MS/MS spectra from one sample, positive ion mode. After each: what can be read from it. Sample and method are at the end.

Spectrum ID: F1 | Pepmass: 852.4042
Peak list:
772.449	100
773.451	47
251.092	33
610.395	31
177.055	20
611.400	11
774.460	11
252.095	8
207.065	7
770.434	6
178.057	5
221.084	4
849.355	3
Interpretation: Unassigned. Eluted at 305 s.

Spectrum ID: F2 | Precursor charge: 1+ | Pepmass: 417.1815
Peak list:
188.071	100 "C11H10NO2+"
107.049	84 "C7H7O+"
294.113	48 "C18H16NO3+ (loss of C7H9NO)"
130.065	37 "C9H8N+"
234.092	20 "C16H12NO+ (loss of C9H13NO3)"
146.060	17 "C9H8NO+"
189.074	15
295.116	8
108.053	7
144.081	4 "C10H10N+"
205.098	4
165.054	4 "C9H9O3+"
236.106	4
200.071	4
Interpretation: C25H25N2O4+; most likely C25H24N2O4 as [M+H]+. No structure assigned. Eluted at 267 s.

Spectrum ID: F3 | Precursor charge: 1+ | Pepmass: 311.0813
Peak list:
156.077	100 "C6H10N3O2+ (loss of C6H5NO2S)"
156.011	50 "C6H6NO2S+ (loss of C6H9N3O2)"
108.045	50 "C6H6NO+"
92.049	20 "C6H6N+"
311.081	18 "C12H15N4O4S+ (precursor)"
251.092	14
245.104	14 "C12H13N4O2+ (loss of H2O2S)"
107.049	12 "C7H7O+"
154.061	11 "C6H8N3O2+ (loss of C6H7NO2S)"
177.053	10 "C8H7N3O2+•"
218.023	10 "C6H8N3O4S+ (loss of C6H7N)"
157.079	9
173.060	9
155.069	8
Interpretation: Ion formula C12H15N4O4S+; adduct and structure open. Class: Benzene and substituted derivatives. Eluted at 272 s.

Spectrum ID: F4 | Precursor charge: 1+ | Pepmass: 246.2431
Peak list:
246.243	100 "C14H32NO2+ (precursor)"
228.233	24 "C14H30NO+ (loss of H2O)"
88.076	19
106.086	14
102.092	7
70.066	6
202.217	4 "C12H28NO+ (loss of C2H4O)"
229.236	3
244.209	2
107.050	2
117.069	2
124.087	1
184.210	1
148.083	1
Interpretation: Ion formula C14H32NO2+; adduct and structure open. Eluted at 309 s.

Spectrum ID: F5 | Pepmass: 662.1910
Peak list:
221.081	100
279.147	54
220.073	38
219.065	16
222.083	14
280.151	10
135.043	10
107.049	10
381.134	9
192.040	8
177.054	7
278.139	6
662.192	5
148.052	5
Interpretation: No confident match or formula. Eluted at 316 s.

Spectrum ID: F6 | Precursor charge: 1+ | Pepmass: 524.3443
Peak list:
197.128	100 "C10H17N2O2+"
169.134	65 "C9H17N2O+"
310.213	43 "C16H28N3O3+"
198.132	13
409.280	10 "C21H37N4O4+ (loss of C5H9NO2)"
185.165	9 "C10H21N2O+"
311.216	8
116.070	8 "C5H10NO2+"
170.137	8
213.159	7 "C11H21N2O2+"
381.286	5 "C20H37N4O3+ (loss of C6H9NO3)"
70.065	5 "C4H8N+"
215.139	4
86.096	4
Interpretation: C26H46N5O6+; most likely C26H45N5O6 as [M+H]+. No structure assigned. Class: Polypeptides. Eluted at 238 s.
Candidates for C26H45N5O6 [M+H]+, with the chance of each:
  CC(C)CC(NC(=O)C(N)C(C)C)C(=O)N1CCCC1C(=O)NC(C(=O)N1CCCC1C(=O)O)C(C)C 0.45
  CCC(C)C(NC(=O)C(N)C(C)C)C(=O)N1CCCC1C(=O)NC(C(=O)N1CCCC1C(=O)O)C(C)C (in silico) 0.05
  other 0.50

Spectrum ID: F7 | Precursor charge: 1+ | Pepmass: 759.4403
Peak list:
448.219	100 "C21H30N5O6+"
226.119	39 "C10H16N3O3+"
449.222	28
199.144	14 "C10H19N2O2+"
283.141	10
561.304	9
431.193	8 "C21H27N4O6+"
198.124	8 "C9H16N3O2+"
759.439	7 "C37H59N8O9+ (precursor)"
351.166	7
171.150	5 "C9H19N2O+"
333.156	4
227.122	4
450.225	4
Interpretation: C37H59N8O9+; most likely C37H58N8O9 as [M+H]+. No structure assigned. Eluted at 254 s.

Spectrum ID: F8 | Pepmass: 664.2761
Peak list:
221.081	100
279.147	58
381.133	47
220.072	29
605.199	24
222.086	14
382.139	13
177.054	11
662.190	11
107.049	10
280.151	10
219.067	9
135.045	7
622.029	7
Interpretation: No annotation. Eluted at 314 s.

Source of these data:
Source given for the study: food metagenome
MS platform: maXis
Preparation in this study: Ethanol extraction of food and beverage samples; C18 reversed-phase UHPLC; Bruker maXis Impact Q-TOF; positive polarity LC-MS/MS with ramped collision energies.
Extract: ethanol
Material: food and beverage
Method: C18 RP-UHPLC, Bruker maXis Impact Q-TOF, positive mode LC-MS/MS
Project: Global Foodomics dataset 3500
Repository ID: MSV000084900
